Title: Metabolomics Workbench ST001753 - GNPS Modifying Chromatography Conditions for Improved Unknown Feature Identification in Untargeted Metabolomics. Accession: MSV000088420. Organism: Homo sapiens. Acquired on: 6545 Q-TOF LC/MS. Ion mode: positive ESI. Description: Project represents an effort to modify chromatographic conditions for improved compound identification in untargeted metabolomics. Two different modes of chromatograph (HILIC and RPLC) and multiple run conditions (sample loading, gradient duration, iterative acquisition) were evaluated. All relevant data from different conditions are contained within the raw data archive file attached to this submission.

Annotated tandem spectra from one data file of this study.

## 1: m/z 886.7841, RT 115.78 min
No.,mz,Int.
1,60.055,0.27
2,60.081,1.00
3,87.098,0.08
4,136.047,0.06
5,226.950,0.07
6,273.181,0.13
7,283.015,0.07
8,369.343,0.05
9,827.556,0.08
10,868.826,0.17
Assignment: Ion formula C56H104NO6+; adduct and structure open. Class: Glycerolipids. (p = 0.94)

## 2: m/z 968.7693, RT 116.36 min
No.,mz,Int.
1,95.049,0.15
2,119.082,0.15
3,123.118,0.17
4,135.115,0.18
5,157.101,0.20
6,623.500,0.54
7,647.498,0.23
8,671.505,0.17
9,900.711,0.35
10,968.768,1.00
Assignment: Ion formula C63H102NO6+; adduct and structure open. Class: Glycerolipids. (p = 0.96)

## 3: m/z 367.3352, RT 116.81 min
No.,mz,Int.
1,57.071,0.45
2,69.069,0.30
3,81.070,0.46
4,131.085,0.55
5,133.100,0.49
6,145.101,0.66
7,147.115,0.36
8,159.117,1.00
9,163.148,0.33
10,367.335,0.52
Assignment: Ion formula C27H43+; adduct and structure open. (p = 0.97).
Chance of each structure: CC(C)CCCC(C)C1CCC2C3=CC=C4C=CCCC4(C)C3CCC21C as [M+H]+: 0.05; 4beta-hydroxy-cholesterol (LMST01010014), CC(C)CCCC(C)C1CCC2C3CC=C4C(O)C(O)CCC4(C)C3CCC12C as [M+H-2H2O]+: 0.04; 7alpha-Hydroxycholesterol, CC(C)CCCC(C)C1CCC2C3C(O)C=C4CC(O)CCC4(C)C3CCC12C as [M+H-2H2O]+: 0.03; something else: 0.88

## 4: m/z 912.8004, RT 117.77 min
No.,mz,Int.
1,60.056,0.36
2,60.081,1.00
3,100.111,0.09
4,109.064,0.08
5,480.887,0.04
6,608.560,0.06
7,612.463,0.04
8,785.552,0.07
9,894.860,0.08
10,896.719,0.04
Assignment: Ion formula C58H106NO6+; adduct and structure open. (p = 0.97)

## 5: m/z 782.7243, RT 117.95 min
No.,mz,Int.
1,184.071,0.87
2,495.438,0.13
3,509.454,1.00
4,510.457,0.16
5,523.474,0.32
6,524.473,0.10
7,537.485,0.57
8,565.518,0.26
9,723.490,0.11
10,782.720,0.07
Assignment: Lipid: TG 45:0 (C48H92O6, [M+NH4]+).

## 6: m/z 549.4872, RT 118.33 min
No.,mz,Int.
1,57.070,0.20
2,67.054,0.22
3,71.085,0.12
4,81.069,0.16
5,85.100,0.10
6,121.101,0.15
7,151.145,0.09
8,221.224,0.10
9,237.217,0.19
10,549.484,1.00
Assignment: Ion formula C35H65O4+; adduct and structure open. (p = 0.93)

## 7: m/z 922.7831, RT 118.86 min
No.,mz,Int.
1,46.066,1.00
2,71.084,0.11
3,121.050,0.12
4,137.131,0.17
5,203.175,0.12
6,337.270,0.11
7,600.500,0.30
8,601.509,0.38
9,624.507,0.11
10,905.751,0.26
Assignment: Ion formula C59H104NO6+; adduct and structure open. Class: Glycerolipids. (p = 0.98)

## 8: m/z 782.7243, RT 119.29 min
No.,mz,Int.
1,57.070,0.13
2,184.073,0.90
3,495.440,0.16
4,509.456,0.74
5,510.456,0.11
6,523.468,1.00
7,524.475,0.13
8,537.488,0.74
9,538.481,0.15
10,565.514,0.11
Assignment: [M+NH4]+ of TG 45:0, C48H92O6 (rule-based lipid annotation).

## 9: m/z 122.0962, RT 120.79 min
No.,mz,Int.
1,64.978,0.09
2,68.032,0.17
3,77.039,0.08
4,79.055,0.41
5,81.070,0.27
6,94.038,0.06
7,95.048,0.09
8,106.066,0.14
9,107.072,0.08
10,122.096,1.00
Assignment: Ion formula C8H12N+; adduct and structure open. (p = 1.00)

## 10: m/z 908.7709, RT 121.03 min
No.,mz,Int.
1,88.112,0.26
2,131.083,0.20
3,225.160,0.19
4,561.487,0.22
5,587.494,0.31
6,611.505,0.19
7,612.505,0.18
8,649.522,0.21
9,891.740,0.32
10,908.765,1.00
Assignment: Ion formula C58H102NO6+; adduct and structure open. Class: Glycerolipids. (p = 0.91)

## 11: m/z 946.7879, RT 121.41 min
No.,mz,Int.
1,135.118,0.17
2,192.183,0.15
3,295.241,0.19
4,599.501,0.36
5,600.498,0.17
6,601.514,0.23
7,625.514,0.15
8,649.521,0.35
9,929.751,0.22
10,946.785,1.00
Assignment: Ion formula C61H104NO6+; adduct and structure open. Class: Glycerolipids. (p = 0.91)

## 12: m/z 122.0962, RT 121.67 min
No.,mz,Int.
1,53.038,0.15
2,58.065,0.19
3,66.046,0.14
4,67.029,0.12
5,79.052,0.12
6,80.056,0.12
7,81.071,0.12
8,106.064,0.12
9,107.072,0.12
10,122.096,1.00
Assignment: Ion formula C8H12N+; adduct and structure open. (p = 1.00)

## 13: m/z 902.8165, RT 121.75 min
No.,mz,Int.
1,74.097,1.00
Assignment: Ion formula C57H108NO6+; adduct and structure open. Class: Glycerolipids. (p = 0.92)

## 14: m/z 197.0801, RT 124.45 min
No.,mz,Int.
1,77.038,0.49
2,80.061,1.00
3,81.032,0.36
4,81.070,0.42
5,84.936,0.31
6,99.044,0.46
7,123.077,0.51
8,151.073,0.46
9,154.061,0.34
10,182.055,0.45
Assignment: Ion formula C10H13O4+; adduct and structure open. (p = 0.99)

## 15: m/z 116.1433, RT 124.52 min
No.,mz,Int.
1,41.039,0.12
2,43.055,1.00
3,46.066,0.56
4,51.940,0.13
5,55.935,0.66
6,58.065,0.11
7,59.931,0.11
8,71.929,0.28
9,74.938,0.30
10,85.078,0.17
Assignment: C7H18N+; most likely C7H17N as [M+H]+. No structure assigned. Class: Organonitrogen compounds. (p = 0.92).
Chance of each structure for C7H17N [M+H]+: N,N-dimethylpentan-1-amine, CCCCCN(C)C: 0.10; something else: 0.90

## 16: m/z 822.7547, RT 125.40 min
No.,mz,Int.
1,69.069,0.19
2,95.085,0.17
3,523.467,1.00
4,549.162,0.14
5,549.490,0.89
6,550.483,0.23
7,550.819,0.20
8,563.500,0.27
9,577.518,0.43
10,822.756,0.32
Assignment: Ion formula C51H100NO6+; adduct and structure open. Class: Glycerolipids. (p = 0.99)

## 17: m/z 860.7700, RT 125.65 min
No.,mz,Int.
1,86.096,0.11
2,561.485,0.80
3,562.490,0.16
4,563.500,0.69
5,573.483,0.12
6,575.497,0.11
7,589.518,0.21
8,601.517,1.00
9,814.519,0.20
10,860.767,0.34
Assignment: Ion formula C54H102NO6+; adduct and structure open. Class: Glycerolipids. (p = 0.99)

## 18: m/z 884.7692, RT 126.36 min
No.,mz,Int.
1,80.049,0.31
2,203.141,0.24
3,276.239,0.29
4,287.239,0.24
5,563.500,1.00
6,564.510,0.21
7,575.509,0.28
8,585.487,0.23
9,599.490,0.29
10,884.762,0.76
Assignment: Ion formula C56H102NO6+; adduct and structure open. Class: Glycerolipids. (p = 0.99)

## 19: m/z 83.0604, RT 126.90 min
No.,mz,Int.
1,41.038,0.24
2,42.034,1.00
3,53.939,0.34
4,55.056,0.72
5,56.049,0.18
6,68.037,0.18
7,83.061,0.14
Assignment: Ion formula C4H7N2+; adduct and structure open. (p = 1.00)

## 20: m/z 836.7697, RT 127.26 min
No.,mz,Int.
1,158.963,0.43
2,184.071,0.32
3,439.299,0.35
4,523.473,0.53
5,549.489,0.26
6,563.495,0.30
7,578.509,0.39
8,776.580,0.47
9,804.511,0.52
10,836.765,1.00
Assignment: Formula only (level 4): ion C52H102NO6+; adduct uncertain.

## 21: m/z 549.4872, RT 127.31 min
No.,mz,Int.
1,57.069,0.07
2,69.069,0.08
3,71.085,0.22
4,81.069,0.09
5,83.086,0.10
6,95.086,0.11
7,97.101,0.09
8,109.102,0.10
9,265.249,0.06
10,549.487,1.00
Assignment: C35H65O4+; most likely C35H66O5 as [M+H-H2O]+. No structure assigned. Class: Glycerolipids. (p = 0.93)

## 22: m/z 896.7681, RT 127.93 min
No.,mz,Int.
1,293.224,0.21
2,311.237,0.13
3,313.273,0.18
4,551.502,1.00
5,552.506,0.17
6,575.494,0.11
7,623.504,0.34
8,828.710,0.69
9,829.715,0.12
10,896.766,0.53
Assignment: Ion formula C57H102NO6+; adduct and structure open. (p = 0.99)

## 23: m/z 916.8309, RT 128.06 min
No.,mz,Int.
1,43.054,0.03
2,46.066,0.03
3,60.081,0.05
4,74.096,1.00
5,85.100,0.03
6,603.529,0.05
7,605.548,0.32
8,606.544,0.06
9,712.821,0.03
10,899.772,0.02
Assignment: Ion formula C58H110NO6+; adduct and structure open. (p = 0.91)

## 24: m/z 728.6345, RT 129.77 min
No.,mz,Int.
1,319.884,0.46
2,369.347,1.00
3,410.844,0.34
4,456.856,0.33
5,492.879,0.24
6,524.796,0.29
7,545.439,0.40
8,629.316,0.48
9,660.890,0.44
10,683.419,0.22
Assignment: Lipid: CE 23:6 (C50H78O2, [M+NH4]+).

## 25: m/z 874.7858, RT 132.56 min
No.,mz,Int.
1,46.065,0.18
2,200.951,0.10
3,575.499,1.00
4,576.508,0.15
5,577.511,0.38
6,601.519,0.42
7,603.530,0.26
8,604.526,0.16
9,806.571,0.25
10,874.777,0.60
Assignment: Ion formula C55H104NO6+; adduct and structure open. Class: Glycerolipids. (p = 1.00)

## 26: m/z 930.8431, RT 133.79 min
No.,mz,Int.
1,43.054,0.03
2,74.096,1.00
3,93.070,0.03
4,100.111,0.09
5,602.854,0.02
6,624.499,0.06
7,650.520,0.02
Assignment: Ion formula C59H112NO6+; adduct and structure open. Class: Glycerolipids. (p = 0.97)

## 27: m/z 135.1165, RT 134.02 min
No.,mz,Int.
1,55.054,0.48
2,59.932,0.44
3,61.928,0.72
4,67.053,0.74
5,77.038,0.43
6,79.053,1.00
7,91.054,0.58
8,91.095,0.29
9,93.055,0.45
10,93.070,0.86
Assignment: Ion formula C10H15+; adduct and structure open. (p = 0.99)

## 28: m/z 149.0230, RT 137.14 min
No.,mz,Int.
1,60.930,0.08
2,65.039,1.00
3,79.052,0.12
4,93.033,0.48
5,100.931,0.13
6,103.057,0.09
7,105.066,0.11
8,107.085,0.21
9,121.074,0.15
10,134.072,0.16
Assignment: Ion formula C8H5O3+; adduct and structure open. (p = 1.00)

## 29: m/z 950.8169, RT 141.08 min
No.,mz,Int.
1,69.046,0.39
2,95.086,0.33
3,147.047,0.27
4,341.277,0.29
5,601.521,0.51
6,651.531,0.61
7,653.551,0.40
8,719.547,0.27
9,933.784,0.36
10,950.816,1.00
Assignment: Ion formula C61H108NO6+; adduct and structure open. (p = 0.99)

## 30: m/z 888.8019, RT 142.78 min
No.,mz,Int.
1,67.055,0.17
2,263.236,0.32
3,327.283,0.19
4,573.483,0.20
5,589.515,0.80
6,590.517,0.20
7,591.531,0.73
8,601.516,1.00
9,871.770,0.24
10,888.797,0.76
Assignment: Ion formula C56H106NO6+; adduct and structure open. (p = 0.97)

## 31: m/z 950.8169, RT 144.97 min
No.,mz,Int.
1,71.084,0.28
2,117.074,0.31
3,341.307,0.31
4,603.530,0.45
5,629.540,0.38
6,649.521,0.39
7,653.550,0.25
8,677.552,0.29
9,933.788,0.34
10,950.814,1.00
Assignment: Ion formula C61H108NO6+; adduct and structure open. Class: Glycerolipids. (p = 0.98)

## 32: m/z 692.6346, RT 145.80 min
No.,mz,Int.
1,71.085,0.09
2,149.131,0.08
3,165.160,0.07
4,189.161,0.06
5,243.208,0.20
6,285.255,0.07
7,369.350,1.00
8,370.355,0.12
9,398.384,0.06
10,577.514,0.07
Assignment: CE 20:3, C47H78O2, [M+NH4]+; cholesteryl ester by its class-specific fragments.

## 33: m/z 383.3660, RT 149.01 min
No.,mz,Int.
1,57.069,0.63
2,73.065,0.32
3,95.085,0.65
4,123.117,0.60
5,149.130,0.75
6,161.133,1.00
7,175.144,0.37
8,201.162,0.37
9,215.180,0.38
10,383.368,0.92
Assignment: Ion formula C28H47+; adduct and structure open. (p = 0.92)

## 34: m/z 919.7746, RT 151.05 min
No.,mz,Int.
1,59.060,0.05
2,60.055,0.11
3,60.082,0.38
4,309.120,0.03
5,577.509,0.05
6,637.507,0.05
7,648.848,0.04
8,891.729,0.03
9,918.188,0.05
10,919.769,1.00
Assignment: No annotation.

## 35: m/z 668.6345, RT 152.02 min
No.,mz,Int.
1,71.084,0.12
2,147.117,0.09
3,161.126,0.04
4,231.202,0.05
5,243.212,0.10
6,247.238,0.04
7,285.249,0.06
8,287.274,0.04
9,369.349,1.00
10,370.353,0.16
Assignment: Level 3: CE 18:1 | C45H78O2 | [M+NH4]+.

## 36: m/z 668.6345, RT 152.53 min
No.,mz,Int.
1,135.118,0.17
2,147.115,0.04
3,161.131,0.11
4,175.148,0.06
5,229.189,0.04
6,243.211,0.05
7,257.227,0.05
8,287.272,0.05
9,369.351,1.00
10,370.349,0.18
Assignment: CE 18:1, C45H78O2, [M+NH4]+; cholesteryl ester by its class-specific fragments.

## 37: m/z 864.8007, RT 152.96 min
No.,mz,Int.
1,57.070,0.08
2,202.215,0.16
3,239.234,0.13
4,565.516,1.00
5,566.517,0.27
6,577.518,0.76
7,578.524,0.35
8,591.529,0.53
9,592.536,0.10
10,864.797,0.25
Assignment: Ion formula C54H106NO6+; adduct and structure open. Class: Glycerolipids. (p = 0.99)

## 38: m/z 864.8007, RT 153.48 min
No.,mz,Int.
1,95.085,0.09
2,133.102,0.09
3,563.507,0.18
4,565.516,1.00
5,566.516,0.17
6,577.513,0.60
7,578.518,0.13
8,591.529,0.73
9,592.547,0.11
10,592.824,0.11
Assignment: triacylglycerol; TG 51:1; C54H102O6; [M+NH4]+.
